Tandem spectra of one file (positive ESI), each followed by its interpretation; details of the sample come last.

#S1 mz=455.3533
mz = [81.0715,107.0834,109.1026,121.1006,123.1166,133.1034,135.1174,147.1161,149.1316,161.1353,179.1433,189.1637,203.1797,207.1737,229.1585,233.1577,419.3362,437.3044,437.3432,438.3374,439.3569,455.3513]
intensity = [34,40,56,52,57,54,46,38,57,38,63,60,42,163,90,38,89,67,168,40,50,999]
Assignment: Ion formula C30H47O3+; adduct and structure open. Estimated probability 0.94. Observed at 551 s.
Annotated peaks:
  179.1433 C12H19O+
  189.1637 C14H21+
  207.1737 C14H23O+
  229.1585 C16H21O+
  437.3432 C30H45O2+ (loss of H2O)
  455.3513 C30H47O3+ (precursor)

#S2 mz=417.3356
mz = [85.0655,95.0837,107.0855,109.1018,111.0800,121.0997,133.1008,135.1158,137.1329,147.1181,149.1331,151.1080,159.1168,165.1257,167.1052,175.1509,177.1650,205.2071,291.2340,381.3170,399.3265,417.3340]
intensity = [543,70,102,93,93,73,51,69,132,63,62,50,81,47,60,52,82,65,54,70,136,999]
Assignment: Ion formula C27H45O3+; adduct and structure open. Likely class: Steroids and steroid derivatives. Estimated probability 1.00. Observed at 551 s.
Annotated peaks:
  85.0655 C5H9O+
  107.0855 C8H11+
  109.1018 C8H13+
  111.0800 C7H11O+
  137.1329 C10H17+
  399.3265 C27H43O2+ (loss of H2O)
  417.3340 C27H45O3+ (precursor)
Structure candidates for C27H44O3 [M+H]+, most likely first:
  Calcitriol, C=C1C(=CC=C2CCCC3(C)C2CCC3C(C)CCCC(C)(C)O)CC(O)CC1O 24%
  epoxy-7alpha-hydroxycholesterol, CC(CCC1OC1(C)C)C1CCC2C3C(O)C=C4CC(O)CCC4(C)C3CCC12C 18%
  Secalciferol, C=C1CCC(O)CC1=CC=C1CCCC2(C)C1CCC2C(C)CCC(O)C(C)(C)O 9%
  CC(C)C(=O)CCC(C)C1CCC2C3CC=C4CC(O)(O)CCC4(C)C3CCC12C 7%
  other 42%

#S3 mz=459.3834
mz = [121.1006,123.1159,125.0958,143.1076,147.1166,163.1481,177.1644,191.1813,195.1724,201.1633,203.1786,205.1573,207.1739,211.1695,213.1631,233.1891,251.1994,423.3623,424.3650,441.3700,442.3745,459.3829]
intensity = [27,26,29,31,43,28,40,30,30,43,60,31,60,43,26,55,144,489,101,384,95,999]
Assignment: Likely formula C30H50O3 ([M+H]+, ion C30H51O3+). Estimated probability 0.96. Observed at 552 s.
Annotated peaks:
  125.0958 C8H13O+
  143.1076 C8H15O2+
  177.1644 C13H21+
  201.1633 C15H21+
  207.1739 C14H23O+
  211.1695 C13H23O2+
  213.1631 C16H21+
  233.1891 C16H25O+
  251.1994 C16H27O2+
  423.3623 C30H47O+ (loss of 2 H2O)
  459.3829 C30H51O3+ (precursor)

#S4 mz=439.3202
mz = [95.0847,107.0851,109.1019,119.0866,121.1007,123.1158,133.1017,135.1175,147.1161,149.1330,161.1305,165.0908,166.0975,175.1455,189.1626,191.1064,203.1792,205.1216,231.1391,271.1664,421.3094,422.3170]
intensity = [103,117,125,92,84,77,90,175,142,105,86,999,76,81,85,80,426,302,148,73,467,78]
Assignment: Ion formula probably C29H43O3+. Estimated probability 0.79. Observed at 572 s.
Annotated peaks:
  95.0847 C7H11+
  107.0851 C8H11+
  109.1019 C8H13+
  165.0908 C10H13O2+
  191.1064 C12H15O2+
  205.1216 C13H17O2+
  421.3094 C29H41O2+ (loss of H2O)

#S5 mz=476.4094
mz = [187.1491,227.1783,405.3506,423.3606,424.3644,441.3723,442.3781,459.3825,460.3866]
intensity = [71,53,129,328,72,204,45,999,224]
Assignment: Ion formula C30H54NO3+; adduct and structure open. Estimated probability 1.00. Observed at 574 s.
Annotated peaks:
  187.1491 C14H19+
  405.3506 C30H45+ (loss of H9NO3)
  423.3606 C30H47O+ (loss of 2 H2O + NH3)
  441.3723 C30H49O2+ (loss of H2O + NH3)
  459.3825 C30H51O3+ (loss of NH3)

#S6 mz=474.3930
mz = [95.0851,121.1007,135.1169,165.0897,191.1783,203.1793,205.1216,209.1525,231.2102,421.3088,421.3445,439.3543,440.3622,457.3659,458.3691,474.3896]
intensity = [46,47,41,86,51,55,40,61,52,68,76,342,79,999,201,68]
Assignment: Likely formula C30H48O3 ([M+NH4]+, ion C30H52NO3+). Estimated probability 0.95. Observed at 579 s.
Annotated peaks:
  95.0851 C7H11+
  205.1216 C13H17O2+
  231.2102 C17H27+
  421.3445 C30H45O+ (loss of 2 H2O + NH3)
  457.3659 C30H49O3+ (loss of NH3)
  474.3896 C30H52NO3+ (precursor)

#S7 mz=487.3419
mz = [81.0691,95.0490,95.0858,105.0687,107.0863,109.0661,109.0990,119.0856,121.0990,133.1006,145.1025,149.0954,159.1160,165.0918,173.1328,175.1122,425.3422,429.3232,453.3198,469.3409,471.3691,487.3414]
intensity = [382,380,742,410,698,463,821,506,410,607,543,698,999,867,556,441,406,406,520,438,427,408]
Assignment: Ion formula C30H47O5+; adduct and structure open. Estimated probability 0.99. Observed at 604 s.
Annotated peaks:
  81.0691 C6H9+
  95.0490 C6H7O+
  95.0858 C7H11+
  107.0863 C8H11+
  119.0856 C9H11+
  149.0954 C10H13O+
  165.0918 C10H13O2+
  173.1328 C13H17+
  175.1122 C12H15O+
  425.3422 C29H45O2+ (loss of CH2O3)
  487.3414 C30H47O5+ (precursor)

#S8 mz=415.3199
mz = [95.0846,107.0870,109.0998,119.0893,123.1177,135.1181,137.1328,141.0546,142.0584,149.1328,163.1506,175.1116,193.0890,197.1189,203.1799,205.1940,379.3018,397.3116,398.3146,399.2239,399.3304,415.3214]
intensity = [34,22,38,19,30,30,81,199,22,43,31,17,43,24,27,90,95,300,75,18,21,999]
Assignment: Ion formula C27H43O3+; adduct and structure open. Estimated probability 0.98. Observed at 615 s.
Annotated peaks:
  95.0846 C7H11+
  137.1328 C10H17+
  141.0546 C7H9O3+
  175.1116 C12H15O+
  205.1940 C15H25+
  397.3116 C27H41O2+ (loss of H2O)
  415.3214 C27H43O3+ (precursor)

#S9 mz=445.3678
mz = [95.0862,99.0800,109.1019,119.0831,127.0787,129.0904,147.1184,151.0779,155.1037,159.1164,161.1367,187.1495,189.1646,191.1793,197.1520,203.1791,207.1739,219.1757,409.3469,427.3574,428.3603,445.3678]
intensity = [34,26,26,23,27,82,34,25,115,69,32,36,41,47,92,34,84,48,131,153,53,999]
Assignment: Ion formula C29H49O3+; adduct and structure open. Estimated probability 0.96. Observed at 617 s.
Annotated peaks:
  95.0862 C7H11+
  99.0800 C6H11O+
  109.1019 C8H13+
  129.0904 C7H13O2+
  189.1646 C14H21+
  191.1793 C14H23+
  207.1739 C14H23O+
  409.3469 C29H45O+ (loss of 2 H2O)
  427.3574 C29H47O2+ (loss of H2O)
  445.3678 C29H49O3+ (precursor)

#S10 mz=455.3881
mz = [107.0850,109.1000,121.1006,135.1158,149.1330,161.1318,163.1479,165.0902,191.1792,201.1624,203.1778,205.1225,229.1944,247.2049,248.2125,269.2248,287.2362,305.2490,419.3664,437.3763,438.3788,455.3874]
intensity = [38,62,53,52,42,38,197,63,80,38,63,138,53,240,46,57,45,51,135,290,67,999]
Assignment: Ion formula C31H51O2+; adduct and structure open. Estimated probability 1.00. Observed at 628 s.
Annotated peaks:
  107.0850 C8H11+
  165.0902 C10H13O2+
  191.1792 C14H23+
  205.1225 C13H17O2+
  229.1944 C17H25+
  247.2049 C17H27O+
  248.2125 C17H28O+•
  287.2362 C20H31O+
  419.3664 C31H47+ (loss of 2 H2O)
  437.3763 C31H49O+ (loss of H2O)
  455.3874 C31H51O2+ (precursor)

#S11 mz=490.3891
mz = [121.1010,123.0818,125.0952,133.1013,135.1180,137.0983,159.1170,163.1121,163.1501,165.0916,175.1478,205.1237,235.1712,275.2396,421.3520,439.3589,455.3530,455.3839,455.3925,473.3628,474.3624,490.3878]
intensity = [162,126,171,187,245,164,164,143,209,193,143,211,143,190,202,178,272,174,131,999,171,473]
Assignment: Ion formula C30H52NO4+; adduct and structure open. Estimated probability 0.97. Observed at 646 s.
Annotated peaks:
  125.0952 C8H13O+
  163.1121 C11H15O+
  165.0916 C10H13O2+
  455.3530 C30H47O3+ (loss of H2O + NH3)
  473.3628 C30H49O4+ (loss of NH3)
  490.3878 C30H52NO4+ (precursor)

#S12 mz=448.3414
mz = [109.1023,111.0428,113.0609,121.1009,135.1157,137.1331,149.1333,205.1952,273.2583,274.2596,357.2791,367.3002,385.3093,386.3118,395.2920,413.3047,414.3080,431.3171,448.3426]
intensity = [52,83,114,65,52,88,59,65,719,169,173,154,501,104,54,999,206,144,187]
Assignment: Likely formula C27H42O4 ([M+NH4]+, ion C27H46NO4+). Estimated probability 0.98. Observed at 658 s.
Annotated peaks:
  137.1331 C10H17+
  205.1952 C15H25+
  273.2583 C20H33+
  357.2791 C24H37O2+ (loss of C3H9NO2)
  367.3002 C26H39O+ (loss of CH7NO3)
  385.3093 C26H41O2+ (loss of CH5NO2)
  413.3047 C27H41O3+ (loss of H2O + NH3)
  431.3171 C27H43O4+ (loss of NH3)
  448.3426 C27H46NO4+ (precursor)

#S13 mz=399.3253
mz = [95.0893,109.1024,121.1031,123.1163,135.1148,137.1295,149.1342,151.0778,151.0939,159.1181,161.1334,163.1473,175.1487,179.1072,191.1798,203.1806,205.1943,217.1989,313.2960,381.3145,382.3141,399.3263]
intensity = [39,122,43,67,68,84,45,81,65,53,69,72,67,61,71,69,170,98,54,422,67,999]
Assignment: Ion formula C27H43O2+; adduct and structure open. Estimated probability 0.98. Observed at 662 s.
Annotated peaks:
  179.1072 C11H15O2+
  191.1798 C14H23+
  205.1943 C15H25+
  381.3145 C27H41O+ (loss of H2O)
  399.3263 C27H43O2+ (precursor)

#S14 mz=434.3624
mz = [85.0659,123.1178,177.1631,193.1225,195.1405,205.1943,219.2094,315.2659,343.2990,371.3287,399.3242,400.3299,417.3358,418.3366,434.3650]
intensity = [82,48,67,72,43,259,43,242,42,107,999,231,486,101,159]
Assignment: Likely formula C27H44O3 ([M+NH4]+, ion C27H48NO3+). Estimated probability 0.95. Observed at 677 s.
Annotated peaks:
  177.1631 C13H21+
  193.1225 C12H17O2+
  205.1943 C15H25+
  343.2990 C24H39O+ (loss of C3H9NO2)
  399.3242 C27H43O2+ (loss of H2O + NH3)
  417.3358 C27H45O3+ (loss of NH3)
  434.3650 C27H48NO3+ (precursor)

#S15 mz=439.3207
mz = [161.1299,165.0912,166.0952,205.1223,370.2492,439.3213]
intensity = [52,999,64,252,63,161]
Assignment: Ion formula C29H43O3+; adduct and structure open. Estimated probability 1.00. Observed at 680 s.
Annotated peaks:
  165.0912 C10H13O2+
  205.1223 C13H17O2+
  439.3213 C29H43O3+ (precursor)

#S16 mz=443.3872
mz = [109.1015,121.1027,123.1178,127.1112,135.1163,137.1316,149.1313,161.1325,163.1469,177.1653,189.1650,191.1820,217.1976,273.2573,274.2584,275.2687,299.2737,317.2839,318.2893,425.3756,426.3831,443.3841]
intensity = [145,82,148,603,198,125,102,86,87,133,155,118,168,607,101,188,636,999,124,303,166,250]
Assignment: Likely formula C30H50O2 ([M+H]+, ion C30H51O2+). Estimated probability 0.91. Observed at 687 s.
Annotated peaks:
  109.1015 C8H13+
  127.1112 C8H15O+
  137.1316 C10H17+
  273.2573 C20H33+
  299.2737 C22H35+
  317.2839 C22H37O+
  443.3841 C30H51O2+ (precursor)

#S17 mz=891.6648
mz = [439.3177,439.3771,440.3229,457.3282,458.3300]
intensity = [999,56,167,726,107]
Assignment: Not annotated. Observed at 690 s.

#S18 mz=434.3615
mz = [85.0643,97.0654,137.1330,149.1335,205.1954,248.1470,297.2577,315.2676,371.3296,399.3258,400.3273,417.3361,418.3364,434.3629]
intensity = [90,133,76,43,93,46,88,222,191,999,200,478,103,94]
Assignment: Ion formula C27H48NO3+; adduct and structure open. Estimated probability 1.00. Observed at 700 s.
Annotated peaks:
  85.0643 C5H9O+
  97.0654 C6H9O+
  137.1330 C10H17+
  205.1954 C15H25+
  315.2676 C22H35O+
  371.3296 C26H43O+ (loss of CH5NO2)
  399.3258 C27H43O2+ (loss of H2O + NH3)
  417.3361 C27H45O3+ (loss of NH3)
  434.3629 C27H48NO3+ (precursor)

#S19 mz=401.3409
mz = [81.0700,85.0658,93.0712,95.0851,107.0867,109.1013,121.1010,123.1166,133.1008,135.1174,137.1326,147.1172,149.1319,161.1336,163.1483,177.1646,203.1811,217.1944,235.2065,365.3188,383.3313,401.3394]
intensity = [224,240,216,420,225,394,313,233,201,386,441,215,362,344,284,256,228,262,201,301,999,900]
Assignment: Ion formula C27H45O2+; adduct and structure open. Estimated probability 0.99. Observed at 701 s.
Annotated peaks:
  81.0700 C6H9+
  95.0851 C7H11+
  109.1013 C8H13+
  137.1326 C10H17+
  177.1646 C13H21+
  217.1944 C16H25+
  235.2065 C16H27O+
  365.3188 C27H41+ (loss of 2 H2O)
  383.3313 C27H43O+ (loss of H2O)
  401.3394 C27H45O2+ (precursor)

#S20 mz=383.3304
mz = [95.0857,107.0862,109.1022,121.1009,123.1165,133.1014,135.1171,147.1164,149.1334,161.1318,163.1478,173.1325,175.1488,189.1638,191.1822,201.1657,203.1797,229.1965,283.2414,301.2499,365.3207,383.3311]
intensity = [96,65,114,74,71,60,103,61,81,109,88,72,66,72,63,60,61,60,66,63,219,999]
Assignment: Ion formula C27H43O+; adduct and structure open. Likely class: Steroids and steroid derivatives. Estimated probability 1.00. Observed at 702 s.
Annotated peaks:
  95.0857 C7H11+
  107.0862 C8H11+
  173.1325 C13H17+
  189.1638 C14H21+
  283.2414 C21H31+
  365.3207 C27H41+ (loss of H2O)
  383.3311 C27H43O+ (precursor)

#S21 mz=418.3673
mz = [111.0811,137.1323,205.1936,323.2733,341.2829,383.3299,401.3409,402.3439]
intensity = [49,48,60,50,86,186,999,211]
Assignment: Ion formula C27H48NO2+; adduct and structure open. Estimated probability 1.00. Observed at 729 s.
Annotated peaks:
  111.0811 C7H11O+
  137.1323 C10H17+
  323.2733 C24H35+ (loss of C3H13NO2)
  341.2829 C24H37O+ (loss of C3H11NO)
  383.3299 C27H43O+ (loss of H2O + NH3)
  401.3409 C27H45O2+ (loss of NH3)

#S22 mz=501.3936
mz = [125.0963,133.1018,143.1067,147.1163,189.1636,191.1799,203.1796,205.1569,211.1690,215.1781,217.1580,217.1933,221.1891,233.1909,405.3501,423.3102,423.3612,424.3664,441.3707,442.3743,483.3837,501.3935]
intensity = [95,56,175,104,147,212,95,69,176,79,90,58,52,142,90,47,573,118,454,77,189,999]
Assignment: Ion formula C32H53O4+; adduct and structure open. Estimated probability 1.00. Observed at 735 s.
Annotated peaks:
  125.0963 C8H13O+
  143.1067 C8H15O2+
  189.1636 C14H21+
  191.1799 C14H23+
  211.1690 C13H23O2+
  217.1580 C15H21O+
  221.1891 C15H25O+
  233.1909 C16H25O+
  405.3501 C30H45+ (loss of C2H8O4)
  423.3612 C30H47O+ (loss of C2H6O3)
  441.3707 C30H49O2+ (loss of C2H4O2)
  483.3837 C32H51O3+ (loss of H2O)
  501.3935 C32H53O4+ (precursor)

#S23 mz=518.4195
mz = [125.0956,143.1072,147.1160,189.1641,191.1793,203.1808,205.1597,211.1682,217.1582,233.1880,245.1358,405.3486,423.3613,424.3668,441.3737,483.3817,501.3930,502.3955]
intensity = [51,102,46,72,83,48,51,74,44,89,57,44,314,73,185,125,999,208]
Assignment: Ion formula C32H56NO4+; adduct and structure open. Another ion of the same compound would help confirm this. Estimated probability 0.97. Observed at 736 s.
Annotated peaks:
  125.0956 C8H13O+
  143.1072 C8H15O2+
  189.1641 C14H21+
  191.1793 C14H23+
  217.1582 C15H21O+
  423.3613 C30H47O+ (loss of C2H9NO3)
  441.3737 C30H49O2+ (loss of C2H7NO2)
  483.3817 C32H51O3+ (loss of H2O + NH3)
  501.3930 C32H53O4+ (loss of NH3)

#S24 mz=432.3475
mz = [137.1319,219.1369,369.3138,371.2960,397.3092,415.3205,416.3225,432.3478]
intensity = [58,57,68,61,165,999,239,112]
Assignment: Ion formula C27H46NO3+; adduct and structure open. Estimated probability 0.99. Observed at 742 s.
Annotated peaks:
  137.1319 C10H17+
  369.3138 C26H41O+ (loss of CH5NO2)
  371.2960 C25H39O2+ (loss of C2H7NO)
  397.3092 C27H41O2+ (loss of H2O + NH3)
  415.3205 C27H43O3+ (loss of NH3)
  432.3478 C27H46NO3+ (precursor)

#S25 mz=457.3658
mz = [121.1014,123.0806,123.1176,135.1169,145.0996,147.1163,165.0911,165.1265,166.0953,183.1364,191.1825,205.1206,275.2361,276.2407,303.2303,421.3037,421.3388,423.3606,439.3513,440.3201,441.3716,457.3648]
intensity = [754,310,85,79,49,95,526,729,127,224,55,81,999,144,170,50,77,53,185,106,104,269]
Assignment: Ion formula C30H49O3+; adduct and structure open. Estimated probability 0.98. Observed at 744 s.
Annotated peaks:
  123.0806 C8H11O+
  165.0911 C10H13O2+
  165.1265 C11H17O+
  275.2361 C19H31O+
  457.3648 C30H49O3+ (precursor)
Structure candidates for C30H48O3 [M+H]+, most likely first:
  Betulinic Acid, C=C(C)C1CCC2(C(=O)O)CCC3(C)C(CCC4C5(C)CCC(O)C(C)(C)C5CCC43C)C12 7%
  Katonic acid, CC1(C(=O)O)CCC2(C)CCC3(C)C(=CCC4C5(C)CCC(O)C(C)(C)C5CCC43C)C2C1 5%
  28-oxoallobetulin, CC1(C)CCC23CCC4(C)C(CCC5C6(C)CCC(O)C(C)(C)C6CCC54C)C2C1OC3=O 3%
  other 85%

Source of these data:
Source given for the study: eudicotyledons
Acquired on: Maxis II q-TOF
Preparation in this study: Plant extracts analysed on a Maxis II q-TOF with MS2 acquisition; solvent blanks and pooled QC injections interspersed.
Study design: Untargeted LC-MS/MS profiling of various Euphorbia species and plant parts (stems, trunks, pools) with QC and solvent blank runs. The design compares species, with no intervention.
Dataset: Various plant parts
Repository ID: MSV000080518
